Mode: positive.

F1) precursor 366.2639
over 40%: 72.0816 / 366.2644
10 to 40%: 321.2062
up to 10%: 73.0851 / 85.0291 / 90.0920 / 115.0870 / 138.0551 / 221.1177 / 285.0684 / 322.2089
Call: Best ion formula, uncertain: C21H36NO4+. RT 215 s.
Assigned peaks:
- m/z 72.0816 C4H10N+
- m/z 85.0291 C4H5O2+
- m/z 90.0920 C4H12NO+
- m/z 221.1177 C13H17O3+
- m/z 321.2062 C19H29O4+
- m/z 366.2644 precursor

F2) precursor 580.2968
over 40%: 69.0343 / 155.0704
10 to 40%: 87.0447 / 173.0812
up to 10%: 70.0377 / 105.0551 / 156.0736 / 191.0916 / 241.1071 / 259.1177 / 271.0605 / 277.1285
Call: C26H46NO13+; most likely C26H42O13 as [M+NH4]+. No structure assigned. Class: Carboxylic acids and derivatives. RT 217 s.
Candidates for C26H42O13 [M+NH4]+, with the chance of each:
- CCOC(=O)CC(C)OC(=O)CC(C)OC(=O)CC(C)OC(=O)CC(C)OC(=O)CC(C)OC(=O)CC(C)O (in silico) 21%
- none of these 79%
Assigned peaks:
- m/z 69.0343 C4H5O+
- m/z 87.0447 C4H7O2+
- m/z 105.0551 C4H9O3+
- m/z 155.0704 C8H11O3+
- m/z 173.0812 C8H13O4+
- m/z 191.0916 C8H15O5+
- m/z 241.1071 C12H17O5+
- m/z 259.1177 C12H19O6+

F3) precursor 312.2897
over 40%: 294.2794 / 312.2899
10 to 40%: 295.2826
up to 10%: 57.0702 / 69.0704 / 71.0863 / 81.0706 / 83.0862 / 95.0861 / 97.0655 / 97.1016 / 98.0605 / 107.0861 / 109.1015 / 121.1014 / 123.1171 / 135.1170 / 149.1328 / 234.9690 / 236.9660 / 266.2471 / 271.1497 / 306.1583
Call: Composition C19H38NO2+; not identified further. RT 224 s.
Assigned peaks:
- m/z 95.0861 C7H11+
- m/z 109.1015 C8H13+
- m/z 294.2794 C19H36NO+
- m/z 312.2899 precursor

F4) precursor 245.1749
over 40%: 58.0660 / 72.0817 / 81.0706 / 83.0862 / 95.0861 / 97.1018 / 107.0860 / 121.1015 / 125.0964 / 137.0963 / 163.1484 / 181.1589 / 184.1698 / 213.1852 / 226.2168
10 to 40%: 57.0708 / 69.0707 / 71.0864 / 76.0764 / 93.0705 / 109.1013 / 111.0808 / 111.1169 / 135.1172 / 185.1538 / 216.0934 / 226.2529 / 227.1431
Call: Composition C13H25O4+; not identified further. RT 225 s.
Candidates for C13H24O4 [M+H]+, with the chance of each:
- Brassylic acid, O=C(O)CCCCCCCCCCCC(=O)O 26%
- none of these 74%
Assigned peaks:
- m/z 57.0708 C4H9+
- m/z 69.0707 C5H9+
- m/z 71.0864 C5H11+
- m/z 81.0706 C6H9+
- m/z 83.0862 C6H11+
- m/z 93.0705 C7H9+
- m/z 95.0861 C7H11+
- m/z 97.1018 C7H13+
- m/z 107.0860 C8H11+
- m/z 109.1013 C8H13+
- m/z 111.0808 C7H11O+
- m/z 111.1169 C8H15+
- m/z 121.1015 C9H13+
- m/z 125.0964 C8H13O+
- m/z 135.1172 C10H15+
- m/z 163.1484 C12H19+
- m/z 181.1589 C12H21O+
- m/z 185.1538 C11H21O2+

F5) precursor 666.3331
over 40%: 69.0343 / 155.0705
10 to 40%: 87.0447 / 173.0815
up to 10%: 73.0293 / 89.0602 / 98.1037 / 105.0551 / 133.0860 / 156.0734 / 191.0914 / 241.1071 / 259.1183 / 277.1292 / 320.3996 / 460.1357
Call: C30H52NO15+; most likely C30H48O15 as [M+NH4]+. No structure assigned. RT 226 s.
Candidates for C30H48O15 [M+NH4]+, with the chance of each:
- CCOC(=O)CC(C)OC(=O)CC(C)OC(=O)CC(C)OC(=O)CC(C)OC(=O)CC(C)OC(=O)CC(C)OC(=O)CC(C)O (in silico) 17%
- none of these 83%
Assigned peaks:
- m/z 69.0343 C4H5O+
- m/z 87.0447 C4H7O2+
- m/z 155.0705 C8H11O3+
- m/z 173.0815 C8H13O4+
- m/z 191.0914 C8H15O5+
- m/z 241.1071 C12H17O5+
- m/z 259.1183 C12H19O6+

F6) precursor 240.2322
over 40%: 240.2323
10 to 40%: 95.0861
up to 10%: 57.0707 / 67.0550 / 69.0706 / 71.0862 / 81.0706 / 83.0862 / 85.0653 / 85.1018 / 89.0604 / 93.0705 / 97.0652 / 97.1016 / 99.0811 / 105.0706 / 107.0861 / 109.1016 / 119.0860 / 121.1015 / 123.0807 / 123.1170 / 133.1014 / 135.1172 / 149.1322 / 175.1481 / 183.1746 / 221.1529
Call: Composition C15H30NO+; not identified further. RT 226 s.
Assigned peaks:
- m/z 57.0707 C4H9+
- m/z 67.0550 C5H7+
- m/z 69.0706 C5H9+
- m/z 71.0862 C5H11+
- m/z 81.0706 C6H9+
- m/z 83.0862 C6H11+
- m/z 85.0653 C5H9O+
- m/z 85.1018 C6H13+
- m/z 93.0705 C7H9+
- m/z 95.0861 C7H11+
- m/z 97.0652 C6H9O+
- m/z 97.1016 C7H13+
- m/z 99.0811 C6H11O+
- m/z 105.0706 C8H9+
- m/z 107.0861 C8H11+
- m/z 109.1016 C8H13+
- m/z 119.0860 C9H11+
- m/z 121.1015 C9H13+
- m/z 123.0807 C8H11O+
- m/z 123.1170 C9H15+
- m/z 183.1746 C12H23O+
- m/z 240.2323 precursor

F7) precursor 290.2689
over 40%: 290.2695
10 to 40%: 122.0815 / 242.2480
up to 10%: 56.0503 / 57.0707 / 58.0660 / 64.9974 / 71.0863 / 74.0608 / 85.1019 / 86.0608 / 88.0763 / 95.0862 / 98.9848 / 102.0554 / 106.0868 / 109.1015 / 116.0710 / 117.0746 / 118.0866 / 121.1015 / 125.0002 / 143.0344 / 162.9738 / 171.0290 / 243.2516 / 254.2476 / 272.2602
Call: Composition C16H36NO3+; not identified further. RT 227 s.
Candidates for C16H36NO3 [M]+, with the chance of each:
- dodecyl-hydroxy-bis(2-hydroxyethyl)azanium, CCCCCCCCCCCC[N+](O)(CCO)CCO 30%
- none of these 70%
Assigned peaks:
- m/z 56.0503 C3H6N+
- m/z 57.0707 C4H9+
- m/z 58.0660 C3H8N+
- m/z 71.0863 C5H11+
- m/z 74.0608 C3H8NO+
- m/z 85.1019 C6H13+
- m/z 86.0608 C4H8NO+
- m/z 88.0763 C4H10NO+
- m/z 95.0862 C7H11+
- m/z 102.0554 C4H8NO2+
- m/z 106.0868 C4H12NO2+
- m/z 116.0710 C5H10NO2+
- m/z 118.0866 C5H12NO2+
- m/z 121.1015 C9H13+
- m/z 122.0815 C4H12NO3+
- m/z 242.2480 C15H32NO+
- m/z 254.2476 C16H32NO+
- m/z 272.2602 C16H34NO2+
- m/z 290.2695 precursor

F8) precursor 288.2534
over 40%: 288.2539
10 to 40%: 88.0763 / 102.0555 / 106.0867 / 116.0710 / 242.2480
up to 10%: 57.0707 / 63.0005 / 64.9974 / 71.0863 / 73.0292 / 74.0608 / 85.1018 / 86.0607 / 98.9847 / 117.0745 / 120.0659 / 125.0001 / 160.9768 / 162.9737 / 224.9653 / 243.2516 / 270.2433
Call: C16H34NO3+; most likely C16H33NO3 as [M+H]+. No structure assigned. RT 227 s.
Assigned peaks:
- m/z 57.0707 C4H9+
- m/z 71.0863 C5H11+
- m/z 74.0608 C3H8NO+
- m/z 85.1018 C6H13+
- m/z 88.0763 C4H10NO+
- m/z 102.0555 C4H8NO2+
- m/z 106.0867 C4H12NO2+
- m/z 116.0710 C5H10NO2+
- m/z 120.0659 C4H10NO3+
- m/z 242.2480 C15H32NO+
- m/z 270.2433 C16H32NO2+
- m/z 288.2539 precursor

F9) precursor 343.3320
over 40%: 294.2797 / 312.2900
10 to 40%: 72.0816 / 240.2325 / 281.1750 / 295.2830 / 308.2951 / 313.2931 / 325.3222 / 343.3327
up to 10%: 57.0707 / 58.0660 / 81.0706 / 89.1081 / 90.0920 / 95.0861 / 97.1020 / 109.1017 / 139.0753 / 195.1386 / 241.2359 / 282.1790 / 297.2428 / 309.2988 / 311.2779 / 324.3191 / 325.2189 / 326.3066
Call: C20H43N2O2+; most likely C20H42N2O2 as [M+H]+. No structure assigned. RT 228 s.
Assigned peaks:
- m/z 72.0816 C4H10N+
- m/z 90.0920 C4H12NO+
- m/z 139.0753 C8H11O2+
- m/z 240.2325 C15H30NO+
- m/z 294.2797 C19H36NO+
- m/z 308.2951 C20H38NO+
- m/z 312.2900 C19H38NO2+
- m/z 325.3222 C20H41N2O+
- m/z 326.3066 C20H40NO2+
- m/z 343.3327 precursor

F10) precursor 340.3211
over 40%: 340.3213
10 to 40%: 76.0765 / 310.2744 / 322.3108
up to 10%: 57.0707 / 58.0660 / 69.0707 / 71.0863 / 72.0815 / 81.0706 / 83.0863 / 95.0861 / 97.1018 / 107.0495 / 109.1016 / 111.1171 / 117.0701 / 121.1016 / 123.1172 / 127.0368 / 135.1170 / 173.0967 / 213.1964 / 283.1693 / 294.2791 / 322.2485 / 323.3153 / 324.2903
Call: Composition C21H42NO2+; not identified further. RT 228 s.
Assigned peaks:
- m/z 58.0660 C3H8N+
- m/z 76.0765 C3H10NO+
- m/z 83.0863 C6H11+
- m/z 95.0861 C7H11+
- m/z 97.1018 C7H13+
- m/z 109.1016 C8H13+
- m/z 294.2791 C19H36NO+
- m/z 310.2744 C19H36NO2+
- m/z 322.3108 C21H40NO+
- m/z 324.2903 C20H38NO2+
- m/z 340.3213 precursor

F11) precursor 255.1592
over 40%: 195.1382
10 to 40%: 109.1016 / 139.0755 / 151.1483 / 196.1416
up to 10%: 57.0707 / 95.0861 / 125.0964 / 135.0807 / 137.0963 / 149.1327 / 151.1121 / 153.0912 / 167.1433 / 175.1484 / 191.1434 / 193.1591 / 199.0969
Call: Composition C14H23O4+; not identified further. RT 229 s.
Assigned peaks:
- m/z 57.0707 C4H9+
- m/z 109.1016 C8H13+
- m/z 137.0963 C9H13O+
- m/z 139.0755 C8H11O2+
- m/z 149.1327 C11H17+
- m/z 151.1483 C11H19+
- m/z 167.1433 C11H19O+
- m/z 191.1434 C13H19O+
- m/z 193.1591 C13H21O+
- m/z 195.1382 C12H19O2+

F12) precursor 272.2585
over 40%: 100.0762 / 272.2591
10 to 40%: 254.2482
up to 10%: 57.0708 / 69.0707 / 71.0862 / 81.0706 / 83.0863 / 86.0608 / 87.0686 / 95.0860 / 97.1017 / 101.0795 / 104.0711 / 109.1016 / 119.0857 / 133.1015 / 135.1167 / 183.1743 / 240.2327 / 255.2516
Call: C16H34NO2+; most likely C16H33NO2 as [M+H]+. No structure assigned. RT 230 s.
Candidates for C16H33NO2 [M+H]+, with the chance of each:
- 4-dodecyl-4-oxidomorpholin-4-ium, CCCCCCCCCCCC[N+]1([O-])CCOCC1 23%
- none of these 77%
Assigned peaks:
- m/z 95.0860 C7H11+
- m/z 100.0762 C5H10NO+
- m/z 104.0711 C4H10NO2+
- m/z 240.2327 C15H30NO+
- m/z 254.2482 C16H32NO+
- m/z 272.2591 precursor

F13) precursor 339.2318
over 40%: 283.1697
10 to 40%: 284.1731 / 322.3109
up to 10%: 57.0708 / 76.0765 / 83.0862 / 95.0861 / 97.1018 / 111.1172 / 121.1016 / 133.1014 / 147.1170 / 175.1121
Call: Composition C23H31O2+; not identified further. RT 231 s.
Assigned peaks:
- m/z 121.1016 C9H13+
- m/z 147.1170 C11H15+
- m/z 175.1121 C12H15O+
- m/z 283.1697 C19H23O2+

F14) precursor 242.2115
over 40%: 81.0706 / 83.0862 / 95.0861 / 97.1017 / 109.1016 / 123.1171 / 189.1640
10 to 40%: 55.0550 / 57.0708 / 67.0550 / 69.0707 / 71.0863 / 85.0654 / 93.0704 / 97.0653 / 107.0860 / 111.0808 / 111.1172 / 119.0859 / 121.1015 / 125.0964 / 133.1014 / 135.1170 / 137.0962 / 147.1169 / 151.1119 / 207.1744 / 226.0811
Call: Composition C14H28NO2+; not identified further. RT 232 s.
Assigned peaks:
- m/z 55.0550 C4H7+
- m/z 57.0708 C4H9+
- m/z 67.0550 C5H7+
- m/z 69.0707 C5H9+
- m/z 71.0863 C5H11+
- m/z 81.0706 C6H9+
- m/z 83.0862 C6H11+
- m/z 85.0654 C5H9O+
- m/z 93.0704 C7H9+
- m/z 95.0861 C7H11+
- m/z 97.0653 C6H9O+
- m/z 97.1017 C7H13+
- m/z 107.0860 C8H11+
- m/z 109.1016 C8H13+
- m/z 111.0808 C7H11O+
- m/z 111.1172 C8H15+
- m/z 119.0859 C9H11+
- m/z 121.1015 C9H13+
- m/z 123.1171 C9H15+
- m/z 125.0964 C8H13O+
- m/z 133.1014 C10H13+
- m/z 147.1169 C11H15+
- m/z 189.1640 C14H21+
- m/z 207.1744 C14H23O+

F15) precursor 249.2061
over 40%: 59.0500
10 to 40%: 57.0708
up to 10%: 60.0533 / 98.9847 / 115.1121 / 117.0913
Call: C13H29O4+; most likely C13H28O4 as [M+H]+. No structure assigned. RT 233 s.
Candidates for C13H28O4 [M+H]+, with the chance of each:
- Tri(propylene glycol) butyl ether, CCCCOCC(C)OCC(C)OCC(C)O 11%
- 2-[2-(2-butoxypropoxy)propoxy]propan-1-ol, CCCCOC(C)COC(C)COC(C)CO 4%
- 3-[3-(3-butoxypropoxy)propoxy]propan-1-ol, CCCCOCCCOCCCOCCCO 3%
- none of these 82%
Assigned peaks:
- m/z 57.0708 C4H9+
- m/z 59.0500 C3H7O+
- m/z 115.1121 C7H15O+

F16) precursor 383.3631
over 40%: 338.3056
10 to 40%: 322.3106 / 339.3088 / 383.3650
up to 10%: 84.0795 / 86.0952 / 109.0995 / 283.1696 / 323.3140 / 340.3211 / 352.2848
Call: Composition C23H47N2O2+; not identified further. This ion alone may not settle the call. RT 233 s.
Assigned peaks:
- m/z 322.3106 C21H40NO+
- m/z 338.3056 C21H40NO2+
- m/z 383.3650 precursor

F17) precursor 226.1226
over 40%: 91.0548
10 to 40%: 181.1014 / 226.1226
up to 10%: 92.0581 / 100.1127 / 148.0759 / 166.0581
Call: Composition C15H16NO+; not identified further. RT 235 s.
Assigned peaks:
- m/z 91.0548 C7H7+
- m/z 148.0759 C9H10NO+
- m/z 181.1014 C14H13+
- m/z 226.1226 precursor

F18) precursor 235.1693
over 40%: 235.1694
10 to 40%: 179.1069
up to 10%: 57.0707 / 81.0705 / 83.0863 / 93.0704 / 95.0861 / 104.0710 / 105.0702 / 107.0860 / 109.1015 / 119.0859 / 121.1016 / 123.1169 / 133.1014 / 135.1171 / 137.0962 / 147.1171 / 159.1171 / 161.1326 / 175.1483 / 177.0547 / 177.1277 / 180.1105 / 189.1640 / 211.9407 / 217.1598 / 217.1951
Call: Composition C15H23O2+; not identified further. RT 235 s.
Assigned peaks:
- m/z 57.0707 C4H9+
- m/z 81.0705 C6H9+
- m/z 83.0863 C6H11+
- m/z 93.0704 C7H9+
- m/z 95.0861 C7H11+
- m/z 105.0702 C8H9+
- m/z 107.0860 C8H11+
- m/z 109.1015 C8H13+
- m/z 119.0859 C9H11+
- m/z 121.1016 C9H13+
- m/z 123.1169 C9H15+
- m/z 133.1014 C10H13+
- m/z 135.1171 C10H15+
- m/z 137.0962 C9H13O+
- m/z 147.1171 C11H15+
- m/z 159.1171 C12H15+
- m/z 161.1326 C12H17+
- m/z 175.1483 C13H19+
- m/z 177.1277 C12H17O+
- m/z 179.1069 C11H15O2+
- m/z 189.1640 C14H21+
- m/z 217.1598 C15H21O+
- m/z 235.1694 precursor

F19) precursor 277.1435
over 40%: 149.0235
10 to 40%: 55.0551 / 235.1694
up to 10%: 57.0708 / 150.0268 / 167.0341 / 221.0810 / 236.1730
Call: Composition C16H21O4+; not identified further. RT 237 s.
Candidates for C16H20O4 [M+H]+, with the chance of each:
- Phthalic acid, isobutyl 2-methylallyl ester, C=C(C)COC(=O)c1ccccc1C(=O)OCC(C)C 9%
- C=C(C)COC(=O)c1ccccc1C(=O)OCCCC (in silico) 4%
- none of these 87%
Assigned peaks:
- m/z 55.0551 C4H7+
- m/z 149.0235 C8H5O3+

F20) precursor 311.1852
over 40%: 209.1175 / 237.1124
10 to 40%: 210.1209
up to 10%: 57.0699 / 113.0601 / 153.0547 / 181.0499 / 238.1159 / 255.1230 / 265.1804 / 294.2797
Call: Best ion formula, uncertain: C17H27O5+. RT 239 s.
Assigned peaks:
- m/z 57.0699 C4H9+
- m/z 181.0499 C9H9O4+
- m/z 209.1175 C12H17O3+
- m/z 237.1124 C13H17O4+
- m/z 255.1230 C13H19O5+

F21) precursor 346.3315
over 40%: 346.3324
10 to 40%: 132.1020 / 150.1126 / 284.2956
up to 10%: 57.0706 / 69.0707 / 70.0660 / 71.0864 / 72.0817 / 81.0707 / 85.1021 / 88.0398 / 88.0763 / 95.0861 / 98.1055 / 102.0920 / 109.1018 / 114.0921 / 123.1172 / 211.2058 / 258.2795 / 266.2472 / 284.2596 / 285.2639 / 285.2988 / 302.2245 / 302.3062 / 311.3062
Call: Composition C20H44NO3+; not identified further. Class: Organonitrogen compounds. RT 240 s.
Candidates, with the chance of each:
- tris(2-hydroxyethyl)-tetradecylazanium, CCCCCCCCCCCCCC[N+](CCO)(CCO)CCO as [M]+ 48%
- 2-[2-(2-hydroxyethoxy)ethyl-tetradecylamino]ethanol, CCCCCCCCCCCCCCN(CCO)CCOCCO as [M+H]+ 10%
- none of these 42%
Assigned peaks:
- m/z 57.0706 C4H9+
- m/z 69.0707 C5H9+
- m/z 81.0707 C6H9+
- m/z 88.0398 C3H6NO2+
- m/z 88.0763 C4H10NO+
- m/z 95.0861 C7H11+
- m/z 109.1018 C8H13+
- m/z 123.1172 C9H15+
- m/z 132.1020 C6H14NO2+
- m/z 150.1126 C6H16NO3+
- m/z 258.2795 C16H36NO+
- m/z 284.2596 C17H34NO2+
- m/z 284.2956 C18H38NO+
- m/z 302.3062 C18H40NO2+
- m/z 346.3324 precursor

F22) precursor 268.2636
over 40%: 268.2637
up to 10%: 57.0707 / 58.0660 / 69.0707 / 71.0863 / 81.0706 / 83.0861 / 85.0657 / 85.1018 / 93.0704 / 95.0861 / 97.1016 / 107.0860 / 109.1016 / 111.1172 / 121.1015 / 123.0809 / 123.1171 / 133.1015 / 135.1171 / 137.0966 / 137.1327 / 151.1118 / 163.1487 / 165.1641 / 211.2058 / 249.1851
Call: Composition C17H34NO+; not identified further. RT 240 s.
Assigned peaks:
- m/z 57.0707 C4H9+
- m/z 58.0660 C3H8N+
- m/z 69.0707 C5H9+
- m/z 71.0863 C5H11+
- m/z 81.0706 C6H9+
- m/z 83.0861 C6H11+
- m/z 85.0657 C5H9O+
- m/z 85.1018 C6H13+
- m/z 93.0704 C7H9+
- m/z 95.0861 C7H11+
- m/z 97.1016 C7H13+
- m/z 107.0860 C8H11+
- m/z 109.1016 C8H13+
- m/z 111.1172 C8H15+
- m/z 121.1015 C9H13+
- m/z 123.0809 C8H11O+
- m/z 123.1171 C9H15+
- m/z 133.1015 C10H13+
- m/z 135.1171 C10H15+
- m/z 137.0966 C9H13O+
- m/z 137.1327 C10H17+
- m/z 165.1641 C12H21+
- m/z 211.2058 C14H27O+
- m/z 268.2637 precursor

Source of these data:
MS platform: Q Exactive Plus
Run type: pooled QC
Data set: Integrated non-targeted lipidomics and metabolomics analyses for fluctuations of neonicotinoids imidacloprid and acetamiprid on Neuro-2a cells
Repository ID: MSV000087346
